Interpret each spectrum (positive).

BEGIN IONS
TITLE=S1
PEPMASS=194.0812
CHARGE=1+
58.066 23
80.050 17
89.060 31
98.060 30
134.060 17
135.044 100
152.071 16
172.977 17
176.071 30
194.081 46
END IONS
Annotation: Composition C10H12NO3+; not identified further. Observed at 8 s.
Annotated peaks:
m/z 58.066 C3H8N+
m/z 80.050 C5H6N+
m/z 89.060 C4H9O2+
m/z 98.060 C5H8NO+ (loss of C5H4O2)
m/z 134.060 C8H8NO+ (loss of C2H4O2)
m/z 135.044 C8H7O2+ (loss of C2H5NO)
m/z 152.071 C8H10NO2+ (loss of C2H2O)
m/z 176.071 C10H10NO2+ (loss of H2O)
m/z 194.081 C10H12NO3+ precursor

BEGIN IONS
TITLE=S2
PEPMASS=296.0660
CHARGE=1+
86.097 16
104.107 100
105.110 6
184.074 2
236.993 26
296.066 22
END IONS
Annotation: [M+K]+ of C8H20NO6P: Glycero-3-phosphocholine, C[N+](C)(C)CCOP(=O)([O-])OCC(O)CO. Likely class: Glycerophospholipids. Observed at 15 s.
Ranked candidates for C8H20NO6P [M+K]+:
Glycero-3-phosphocholine, C[N+](C)(C)CCOP(=O)([O-])OCC(O)CO 0.95
none of these 0.05
Annotated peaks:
m/z 86.097 C5H12N+
m/z 104.107 C5H14NO+ choline
m/z 236.993 C5H11KO6P+ from *CCOP(=O)([O-])OCC(O)CO
m/z 296.066 C8H20KNO6P+ precursor

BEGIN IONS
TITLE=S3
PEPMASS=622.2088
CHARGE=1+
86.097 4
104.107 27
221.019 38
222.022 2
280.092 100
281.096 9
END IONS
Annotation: Unknown. Observed at 15 s.

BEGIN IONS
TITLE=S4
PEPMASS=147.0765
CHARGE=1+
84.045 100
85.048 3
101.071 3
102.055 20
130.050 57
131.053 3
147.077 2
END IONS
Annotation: C5H10N2O3, seen as [M+H]+. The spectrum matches Glutamine, N=C(O)CCC(N)C(=O)O (MSI level 2). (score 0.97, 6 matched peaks). Observed at 17 s.
Annotated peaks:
m/z 84.045 C4H6NO+ (loss of CH5NO2)
m/z 101.071 C4H9N2O+ (loss of CH2O2)
m/z 102.055 C4H8NO2+ (loss of CH3NO)
m/z 130.050 C5H8NO3+ (loss of NH3)
m/z 147.077 C5H11N2O3+ precursor

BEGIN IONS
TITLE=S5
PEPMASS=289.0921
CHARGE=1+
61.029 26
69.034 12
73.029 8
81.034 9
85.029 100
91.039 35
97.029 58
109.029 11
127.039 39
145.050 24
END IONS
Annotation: Composition C12H17O8+; not identified further. Observed at 21 s.
Annotated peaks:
m/z 61.029 C2H5O2+
m/z 69.034 C4H5O+
m/z 73.029 C3H5O2+
m/z 81.034 C5H5O+
m/z 85.029 C4H5O2+
m/z 91.039 C3H7O3+
m/z 97.029 C5H5O2+
m/z 109.029 C6H5O2+
m/z 127.039 C6H7O3+
m/z 145.050 C6H9O4+

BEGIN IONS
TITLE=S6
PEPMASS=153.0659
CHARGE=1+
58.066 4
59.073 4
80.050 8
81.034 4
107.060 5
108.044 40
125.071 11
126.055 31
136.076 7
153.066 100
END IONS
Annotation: Likely formula C7H8N2O2 ([M+H]+, ion C7H9N2O2+). Observed at 22 s.
Annotated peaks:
m/z 80.050 C5H6N+ (loss of C2H3NO2)
m/z 81.034 C5H5O+ (loss of C2H4N2O)
m/z 107.060 C6H7N2+ (loss of CH2O2)
m/z 108.044 C6H6NO+ (loss of CH3NO)
m/z 125.071 C6H9N2O+ (loss of CO)
m/z 126.055 C6H8NO2+ (loss of HCN)
m/z 153.066 C7H9N2O2+ precursor

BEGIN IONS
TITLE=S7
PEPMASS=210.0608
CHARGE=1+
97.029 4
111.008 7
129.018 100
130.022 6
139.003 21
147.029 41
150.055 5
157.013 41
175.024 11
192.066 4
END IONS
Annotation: [M+NH4]+ of C6H8O7: Citric acid, O=C(O)CC(O)(CC(=O)O)C(=O)O. Observed at 22 s.
Ranked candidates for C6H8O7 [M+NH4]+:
Citric acid, O=C(O)CC(O)(CC(=O)O)C(=O)O 0.91
none of these 0.09
Annotated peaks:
m/z 111.008 C5H3O3+ (loss of CH9NO4)
m/z 129.018 C5H5O4+ (loss of CH7NO3)
m/z 147.029 C5H7O5+ (loss of CH5NO2)
m/z 157.013 C6H5O5+ (loss of 2 H2O + NH3)
m/z 175.024 C6H7O6+ (loss of H2O + NH3)

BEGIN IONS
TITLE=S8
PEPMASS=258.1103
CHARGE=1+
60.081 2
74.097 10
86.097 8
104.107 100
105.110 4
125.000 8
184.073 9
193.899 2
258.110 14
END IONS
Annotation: Glycero-3-phosphocholine, C8H21NO6P, [M]+, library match (level 2). SMILES C[N+](C)(C)CCOP(=O)(O)OCC(O)CO. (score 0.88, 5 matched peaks). Observed at 36 s.
Annotated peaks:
m/z 60.081 C3H10N+
m/z 86.097 C5H12N+
m/z 104.107 C5H14NO+
m/z 125.000 C2H6O4P+
m/z 184.073 C5H15NO4P+ (loss of C3H6O2)
m/z 258.110 C8H21NO6P+ precursor

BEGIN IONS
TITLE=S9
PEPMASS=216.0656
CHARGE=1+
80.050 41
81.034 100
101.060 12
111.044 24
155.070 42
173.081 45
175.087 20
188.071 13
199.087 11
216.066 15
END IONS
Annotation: Composition C12H10NO3+; not identified further. Another ion of the same compound would help confirm this. Observed at 48 s.
Annotated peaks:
m/z 80.050 C5H6N+
m/z 81.034 C5H5O+
m/z 111.044 C6H7O2+
m/z 188.071 C11H10NO2+ (loss of CO)
m/z 216.066 C12H10NO3+ precursor

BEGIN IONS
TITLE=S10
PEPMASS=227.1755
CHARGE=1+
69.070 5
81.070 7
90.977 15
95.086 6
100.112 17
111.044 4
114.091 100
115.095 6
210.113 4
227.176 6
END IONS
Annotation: Composition C12H23N2O2+; not identified further. Observed at 54 s.
Annotated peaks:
m/z 69.070 C5H9+
m/z 81.070 C6H9+
m/z 95.086 C7H11+
m/z 100.112 C6H14N+
m/z 111.044 C6H7O2+
m/z 114.091 C6H12NO+
m/z 227.176 C12H23N2O2+ precursor

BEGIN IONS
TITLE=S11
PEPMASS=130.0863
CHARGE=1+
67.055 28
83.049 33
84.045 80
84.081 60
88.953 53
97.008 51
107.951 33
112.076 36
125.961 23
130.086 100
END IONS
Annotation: Composition C6H12NO2+; not identified further. Observed at 56 s.
Annotated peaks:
m/z 67.055 C5H7+ (loss of CH5NO2)
m/z 83.049 C5H7O+ (loss of CH5NO)
m/z 84.045 C4H6NO+ (loss of C2H6O)
m/z 84.081 C5H10N+ (loss of CH2O2)
m/z 112.076 C6H10NO+ (loss of H2O)
m/z 130.086 C6H12NO2+ precursor

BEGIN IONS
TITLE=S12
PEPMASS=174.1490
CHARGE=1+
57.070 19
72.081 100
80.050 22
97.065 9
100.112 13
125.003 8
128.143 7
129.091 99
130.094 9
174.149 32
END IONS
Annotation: Likely formula C9H19NO2 ([M+H]+, ion C9H20NO2+). Observed at 57 s.
Annotated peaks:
m/z 57.070 C4H9+
m/z 72.081 C4H10N+
m/z 80.050 C5H6N+ (loss of C4H14O2)
m/z 97.065 C6H9O+ (loss of C3H11NO)
m/z 100.112 C6H14N+ (loss of C3H6O2)
m/z 128.143 C8H18N+ (loss of CH2O2)
m/z 129.091 C7H13O2+ (loss of C2H7N)
m/z 174.149 C9H20NO2+ precursor

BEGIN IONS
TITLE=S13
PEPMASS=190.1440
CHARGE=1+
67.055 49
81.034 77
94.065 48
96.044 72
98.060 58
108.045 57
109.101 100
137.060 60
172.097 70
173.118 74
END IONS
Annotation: Composition C9H20NO3+; not identified further. Observed at 66 s.
Annotated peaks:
m/z 67.055 C5H7+
m/z 81.034 C5H5O+
m/z 109.101 C8H13+ (loss of CH7NO3)
m/z 173.118 C9H17O3+ (loss of NH3)

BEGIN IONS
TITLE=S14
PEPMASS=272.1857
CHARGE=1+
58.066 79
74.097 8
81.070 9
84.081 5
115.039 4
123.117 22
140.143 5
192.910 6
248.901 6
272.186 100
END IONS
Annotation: Likely formula C14H25NO4 ([M+H]+, ion C14H26NO4+). Observed at 76 s.
Ranked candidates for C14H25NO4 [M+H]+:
COC(=O)CCC(=O)OC1CC(C)(C)NC(C)(C)C1 0.25
CC1(C)CC(OC(=O)CCCC(=O)O)CC(C)(C)N1 0.23
CC(CC(=O)OC1CC(C)(C)NC(C)(C)C1)C(=O)O 0.04
none of these 0.48
Annotated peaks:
m/z 58.066 C3H8N+
m/z 74.097 C4H12N+
m/z 81.070 C6H9+
m/z 84.081 C5H10N+
m/z 115.039 C5H7O3+
m/z 123.117 C9H15+
m/z 140.143 C9H18N+
m/z 272.186 C14H26NO4+ precursor

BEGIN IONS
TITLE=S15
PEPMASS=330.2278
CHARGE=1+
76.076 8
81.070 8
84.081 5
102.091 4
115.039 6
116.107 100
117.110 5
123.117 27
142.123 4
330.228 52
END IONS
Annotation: Likely formula C17H31NO5 ([M+H]+, ion C17H32NO5+). Likely class: Fatty Acyls. Observed at 78 s.
Ranked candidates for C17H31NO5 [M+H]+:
COCCN1C(C)(C)CC(OC(=O)CCCC(=O)O)CC1(C)C (in silico) 0.09
COCCN1C(C)(C)CC(OC(=O)CCC(=O)OC)CC1(C)C (in silico) 0.06
none of these 0.85
Annotated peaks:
m/z 76.076 C3H10NO+
m/z 81.070 C6H9+
m/z 84.081 C5H10N+
m/z 102.091 C5H12NO+
m/z 115.039 C5H7O3+
m/z 116.107 C6H14NO+
m/z 123.117 C9H15+
m/z 330.228 C17H32NO5+ precursor

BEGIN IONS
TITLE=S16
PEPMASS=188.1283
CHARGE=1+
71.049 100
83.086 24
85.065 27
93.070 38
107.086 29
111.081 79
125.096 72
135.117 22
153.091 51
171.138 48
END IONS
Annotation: Likely formula C9H14O3 ([M+NH4]+, ion C9H18NO3+). Observed at 79 s.
Annotated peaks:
m/z 71.049 C4H7O+
m/z 83.086 C6H11+
m/z 85.065 C5H9O+
m/z 93.070 C7H9+ (loss of C2H9NO3)
m/z 107.086 C8H11+ (loss of CH7NO3)
m/z 111.081 C7H11O+ (loss of C2H7NO2)
m/z 125.096 C8H13O+ (loss of CH5NO2)
m/z 153.091 C9H13O2+ (loss of H2O + NH3)

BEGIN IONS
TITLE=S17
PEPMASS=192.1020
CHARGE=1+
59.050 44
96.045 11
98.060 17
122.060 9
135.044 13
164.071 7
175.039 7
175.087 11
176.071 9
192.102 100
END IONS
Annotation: Composition C11H14NO2+; not identified further. Observed at 79 s.
Annotated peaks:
m/z 59.050 C3H7O+
m/z 96.045 C5H6NO+ (loss of C6H8O)
m/z 98.060 C5H8NO+ (loss of C6H6O)
m/z 122.060 C7H8NO+ (loss of C4H6O)
m/z 135.044 C8H7O2+ (loss of C3H7N)
m/z 164.071 C9H10NO2+ (loss of C2H4)
m/z 176.071 C10H10NO2+ (loss of CH4)
m/z 192.102 C11H14NO2+ precursor

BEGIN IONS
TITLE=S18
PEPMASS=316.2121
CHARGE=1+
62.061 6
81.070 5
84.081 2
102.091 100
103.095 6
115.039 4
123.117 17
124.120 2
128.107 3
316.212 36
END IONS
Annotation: Likely formula C16H29NO5 ([M+H]+, ion C16H30NO5+). Likely class: Fatty Acyls. Observed at 79 s.
Ranked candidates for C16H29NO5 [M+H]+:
COC(=O)CCC(=O)OCCN1C(C)(C)CC(O)CC1(C)C 0.11
CC1(C)CC(OC(=O)CCCC(=O)O)CC(C)(C)N1CCO (in silico) 0.03
COC(=O)CCC(=O)OC1CC(C)(C)N(CCO)C(C)(C)C1 (in silico) 0.03
none of these 0.83
Annotated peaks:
m/z 62.061 C2H8NO+
m/z 81.070 C6H9+
m/z 102.091 C5H12NO+
m/z 115.039 C5H7O3+
m/z 123.117 C9H15+
m/z 316.212 C16H30NO5+ precursor

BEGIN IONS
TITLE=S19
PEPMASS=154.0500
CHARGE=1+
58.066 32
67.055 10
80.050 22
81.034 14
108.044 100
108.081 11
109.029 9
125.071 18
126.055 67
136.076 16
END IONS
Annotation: Likely formula C7H7NO3 ([M+H]+, ion C7H8NO3+). Observed at 94 s.
Annotated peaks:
m/z 67.055 C5H7+ (loss of C2HNO3)
m/z 80.050 C5H6N+ (loss of C2H2O3)
m/z 81.034 C5H5O+ (loss of C2H3NO2)
m/z 108.044 C6H6NO+ (loss of CH2O2)
m/z 109.029 C6H5O2+ (loss of CH3NO)
m/z 126.055 C6H8NO2+ (loss of CO)

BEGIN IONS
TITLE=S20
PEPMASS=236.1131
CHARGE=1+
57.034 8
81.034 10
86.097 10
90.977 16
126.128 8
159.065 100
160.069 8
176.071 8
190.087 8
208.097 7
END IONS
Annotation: Composition C9H18NO6+; not identified further. Observed at 152 s.
Ranked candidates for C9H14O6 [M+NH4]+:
triacetin, CC(=O)OCC(COC(C)=O)OC(C)=O 0.19
none of these 0.81
Annotated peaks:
m/z 57.034 C3H5O+
m/z 81.034 C5H5O+
m/z 86.097 C5H12N+
m/z 159.065 C7H11O4+ (loss of C2H7NO2)

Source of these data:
Organism or sample type: Homo sapiens
Acquired on: Q Exactive
This injection: material: human milk
Repository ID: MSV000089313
